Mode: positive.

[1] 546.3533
104.1067 <454> (C5H14NO+)
124.9996 <14>
184.0730 <999> (C5H15NO4P+)
258.1095 <29>
363.2887 <24>
528.3437 <103> (C28H51NO6P+ (H2O lost))
546.3543 <241> (C28H53NO7P+ (precursor))
Interpretation: Lipid: LPC 20:3 (C28H52NO7P, [M+H]+). Retention 7.2 min.

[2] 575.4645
95.0851 <85> (C7H11+)
97.1007 <61> (C7H13+)
109.1009 <61> (C8H13+)
121.1009 <109> (C9H13+)
123.1166 <42> (C9H15+)
125.0959 <97> (C8H13O+)
135.1167 <43> (C10H15+)
137.1323 <37> (C10H17+)
139.1115 <162> (C9H15O+)
171.1014 <89> (C9H15O3+)
181.1220 <58> (C11H17O2+)
185.1170 <108> (C10H17O3+)
277.2162 <38> (C18H29O2+)
279.2313 <140> (C18H31O2+)
287.2363 <37> (C20H31O+)
291.2313 <40> (C19H31O2+)
305.2472 <50> (C20H33O2+)
373.3455 <86> (C26H45O+)
377.3410 <83> (C25H45O2+)
387.3589 <53>
389.3402 <105> (C26H45O2+)
397.3100 <47>
413.3403 <42> (C28H45O2+)
415.3201 <138> (C27H43O3+)
427.3565 <64> (C29H47O2+)
429.3357 <43> (C28H45O3+)
433.3294 <110> (C27H45O4+)
445.3686 <44>
447.3465 <42> (C28H47O4+)
451.3408 <43> (C27H47O5+)
461.3623 <106> (C29H49O4+)
463.3397 <56> (C28H47O5+)
521.4341 <123> (C36H57O2+ (3 H2O lost))
539.4453 <377> (C36H59O3+ (2 H2O lost))
557.4556 <707> (C36H61O4+ (H2O lost))
575.4666 <999> (C36H63O5+ (precursor))
Interpretation: Ion formula probably C36H63O5+. Retention 7.2 min.

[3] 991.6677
104.1067 <559> (C5H14NO+)
105.1099 <24>
124.9996 <24>
184.0731 <968> (C5H15NO4P+)
185.0767 <42>
258.1099 <31>
313.2733 <27>
478.3287 <176>
479.3324 <43>
496.3391 <999>
497.3421 <251>
510.3548 <13>
Interpretation: Ion formula C48H101N2O14P2+; adduct and structure open. Class: Glycerophospholipids. Retention 7.4 min.

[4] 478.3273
124.9998 <23> (C2H6O4P+)
163.0155 <43> (C5H8O4P+)
166.0628 <6>
181.0261 <19> (C5H10O5P+)
184.0734 <9> (C5H15NO4P+)
239.2369 <6>
283.2629 <6>
419.2556 <168> (C21H40O6P+ (C3H9N lost))
420.2590 <30>
478.3284 <999> (C24H49NO6P+ (precursor))
Interpretation: Ion formula C24H49NO6P+; adduct and structure open. Class: Glycerophospholipids. Retention 7.5 min.

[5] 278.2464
93.0695 <39>
95.0851 <195> (C7H11+)
107.0852 <71> (C8H11+)
109.1009 <217> (C8H13+)
114.0909 <41> (C6H12NO+)
119.0851 <33>
121.1009 <106> (C9H13+)
123.1166 <206> (C9H15+)
128.1066 <47> (C7H14NO+)
131.0853 <36>
133.1009 <54> (C10H13+)
135.1166 <126> (C10H15+)
137.1323 <119> (C10H17+)
142.1225 <50> (C8H16NO+)
145.1010 <42> (C11H13+)
147.1163 <58> (C11H15+)
149.1322 <143> (C11H17+)
151.1477 <57> (C11H19+)
156.1378 <32>
159.1166 <45>
161.1322 <67> (C12H17+)
163.1116 <31>
163.1478 <133> (C12H19+)
165.1272 <37>
170.1537 <30>
173.1322 <78>
177.1272 <31>
177.1635 <91> (C13H21+)
187.1477 <69>
191.1424 <30>
205.1579 <29>
219.2103 <36>
233.2260 <42> (C17H29+ (CH3NO lost))
243.2103 <396> (C18H27+ (H2O + NH3 lost))
261.2207 <999> (C18H29O+ (NH3 lost))
278.2472 <673> (C18H32NO+ (precursor))
Interpretation: Ion formula C18H32NO+; adduct and structure open. Retention 7.5 min.

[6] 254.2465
93.0695 <13>
95.0852 <53> (C7H11+)
97.0644 <30> (C6H9O+)
97.1008 <92> (C7H13+)
100.0753 <55> (C5H10NO+)
107.0852 <24> (C8H11+)
109.1009 <53> (C8H13+)
111.0802 <39> (C7H11O+)
111.1165 <48> (C8H15+)
114.0910 <84> (C6H12NO+)
121.1009 <54> (C9H13+)
123.1167 <51> (C9H15+)
125.0959 <39> (C8H13O+)
125.1322 <20> (C9H17+)
128.1068 <75> (C7H14NO+)
135.1167 <100> (C10H15+)
137.1325 <36> (C10H17+)
139.1116 <41> (C9H15O+)
142.1225 <54> (C8H16NO+)
149.1322 <90>
151.1478 <11>
153.1272 <26> (C10H17O+)
156.1381 <37> (C9H18NO+ (C7H14 lost))
163.1479 <60>
167.1430 <22> (C11H19O+ (C5H13N lost))
170.1537 <35> (C10H20NO+ (C6H12 lost))
177.1635 <21> (C13H21+ (C3H11NO lost))
181.1586 <17> (C12H21O+ (C4H11N lost))
184.1695 <31> (C11H22NO+ (C5H10 lost))
195.1745 <9>
198.1851 <26> (C12H24NO+ (C4H8 lost))
212.2010 <10>
212.2368 <11>
219.2106 <339> (C16H27+ (H2O + NH3 lost))
237.2210 <280> (C16H29O+ (NH3 lost))
254.2474 <999> (C16H32NO+ (precursor))
Interpretation: C16H32NO+; most likely C16H31NO as [M+H]+. No structure assigned. Class: Fatty Acyls. Retention 7.9 min.

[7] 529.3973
104.1066 <436> (C5H14NO+)
124.9994 <10>
184.0729 <999> (C9H12O4+•)
258.1093 <28>
346.3322 <30>
452.3149 <10>
511.3878 <113> (C32H51N2O3+ (H2O lost))
529.3972 <235> (C32H53N2O4+ (precursor))
Interpretation: Level 4: C32H53N2O4+. Retention 8.0 min.

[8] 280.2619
95.0851 <141> (C7H11+)
97.1008 <66> (C7H13+)
100.0753 <36>
109.1009 <139> (C8H13+)
111.1165 <34>
114.0910 <84> (C6H12NO+)
119.0853 <30>
121.1010 <64> (C9H13+)
123.1166 <108> (C9H15+)
128.1068 <80> (C7H14NO+)
133.1010 <66> (C10H13+)
135.1167 <84> (C10H15+)
137.1323 <72> (C10H17+)
139.1115 <31>
142.1225 <72> (C8H16NO+)
147.1167 <73> (C11H15+)
149.1323 <88> (C11H17+)
151.1115 <32>
151.1479 <81> (C11H19+)
153.1272 <32>
156.1381 <58> (C9H18NO+)
161.1322 <76>
163.1478 <78> (C12H19+)
165.1635 <100> (C12H21+)
167.1429 <32>
170.1538 <48> (C10H20NO+)
175.1478 <67>
179.1792 <80> (C13H23+)
184.1694 <57> (C11H22NO+ (C7H12 lost))
189.1636 <56>
198.1850 <50> (C12H24NO+ (C6H10 lost))
219.2106 <31>
221.2262 <47> (C16H29+ (C2H5NO lost))
245.2260 <637> (C18H29+ (H2O + NH3 lost))
263.2365 <923> (C18H31O+ (NH3 lost))
280.2631 <999> (C18H34NO+ (precursor))
Interpretation: Ion formula C18H34NO+; adduct and structure open. Retention 8.2 min.

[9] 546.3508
104.1066 <45> (C5H14NO+)
146.9815 <970> (C2H5NaO4P+)
184.0730 <11>
210.1850 <17>
227.2110 <13>
285.2784 <16>
341.3040 <665> (C21H41O3+)
363.2860 <29>
487.2784 <999> (C23H45NaO7P+ (C3H9N lost))
527.4041 <12>
546.3538 <213> (C26H54NNaO7P+ (precursor))
Interpretation: Level 3: C26H54NO7P | [M+Na]+ | LPC 18:0 or isomer. Belongs to lysophosphatidylcholine. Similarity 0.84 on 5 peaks. Retention 8.7 min.

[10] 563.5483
95.0852 <88> (C7H11+)
97.0643 <32>
97.1007 <115> (C7H13+)
100.0756 <47> (C5H10NO+)
107.0855 <25>
109.1010 <66> (C8H13+)
111.0801 <45> (C7H11O+)
111.1166 <95> (C8H15+)
114.0910 <62> (C6H12NO+)
121.1009 <61> (C9H13+)
123.1165 <45> (C9H15+)
125.0961 <39>
125.1320 <36>
128.1065 <69> (C7H14NO+)
135.1167 <118> (C10H15+)
137.1321 <40> (C10H17+)
139.1119 <36>
142.1224 <38>
149.1324 <94> (C11H17+)
151.1472 <22>
153.1270 <39>
156.1374 <42> (C9H18NO+)
163.1475 <72> (C12H19+)
165.1623 <21>
170.1534 <36>
177.1634 <41> (C13H21+)
184.1688 <37>
191.1796 <30>
198.1844 <32>
212.2016 <34>
226.2142 <24>
247.2418 <334> (C18H31+)
265.2522 <361> (C18H33O+)
282.2786 <999> (C18H36NO+)
420.3876 <21>
544.4792 <39>
Interpretation: Ion formula C36H71N2O2+; adduct and structure open. Class: Fatty Acyls. Retention 9.3 min.

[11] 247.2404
93.0693 <21> (C7H9+)
95.0850 <41> (C7H11+)
97.1007 <10> (C7H13+)
107.0851 <43> (C8H11+)
109.1008 <32> (C8H13+)
121.1008 <100> (C9H13+)
123.1165 <21> (C9H15+)
135.1166 <167> (C10H15+)
137.1322 <14> (C10H17+)
149.1321 <139> (C11H17+ (C7H14 lost))
151.1477 <19> (C11H19+ (C7H12 lost))
163.1477 <85> (C12H19+ (C6H12 lost))
165.1633 <23> (C12H21+ (C6H10 lost))
177.1634 <56> (C13H21+ (C5H10 lost))
179.1790 <9> (C13H23+ (C5H8 lost))
191.1790 <50> (C14H23+ (C4H8 lost))
205.1947 <20> (C15H25+ (C3H6 lost))
219.2105 <6>
247.2413 <999> (C18H31+ (precursor))
Interpretation: Ion formula C18H31+; adduct and structure open. May be an in-source fragment. Retention 9.4 min.

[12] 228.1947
93.0695 <47> (C7H9+)
95.0851 <494> (C7H11+)
97.0644 <47> (C6H9O+)
97.1007 <185> (C7H13+)
99.0800 <26>
105.0696 <34>
107.0852 <39>
109.1008 <478> (C8H13+)
111.0801 <82> (C7H11O+)
111.1164 <54> (C8H15+)
113.0956 <15>
115.0751 <37>
119.0852 <124> (C9H11+)
121.1009 <43> (C9H13+)
123.0801 <49> (C8H11O+)
123.1165 <82> (C9H15+)
125.0961 <37>
127.0752 <19>
129.0907 <39>
133.1009 <178> (C10H13+ (C3H13NO2 lost))
135.1166 <70> (C10H15+ (C3H11NO2 lost))
137.0958 <112>
141.0907 <33>
147.1165 <107> (C11H15+ (C2H11NO2 lost))
149.1320 <71> (C11H17+ (C2H9NO2 lost))
151.1115 <54> (C10H15O+ (C3H11NO lost))
151.1478 <148> (C11H19+ (C2H7NO2 lost))
155.1063 <41> (C9H15O2+ (C4H11N lost))
163.1483 <18>
165.1635 <47> (C12H21+ (CH5NO2 lost))
175.1477 <999> (C13H19+ (2 H2O + NH3 lost))
186.0578 <17>
193.1584 <594> (C13H21O+ (H2O + NH3 lost))
210.1849 <719> (C13H24NO+ (H2O lost))
211.1690 <302> (C13H23O2+ (NH3 lost))
228.1953 <663> (C13H26NO2+ (precursor))
Interpretation: Ion formula C13H26NO2+; adduct and structure open. Class: Fatty Acyls. Retention 9.6 min.

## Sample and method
Sample origin: Homo sapiens
Acquired on: LTQ Velos ETD
Preparation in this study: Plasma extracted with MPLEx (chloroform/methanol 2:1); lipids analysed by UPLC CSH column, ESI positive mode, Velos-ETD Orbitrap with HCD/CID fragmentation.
Method: LC-MS/MS lipidomics, positive mode
Clinical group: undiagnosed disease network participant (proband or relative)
Material: blood plasma
Study: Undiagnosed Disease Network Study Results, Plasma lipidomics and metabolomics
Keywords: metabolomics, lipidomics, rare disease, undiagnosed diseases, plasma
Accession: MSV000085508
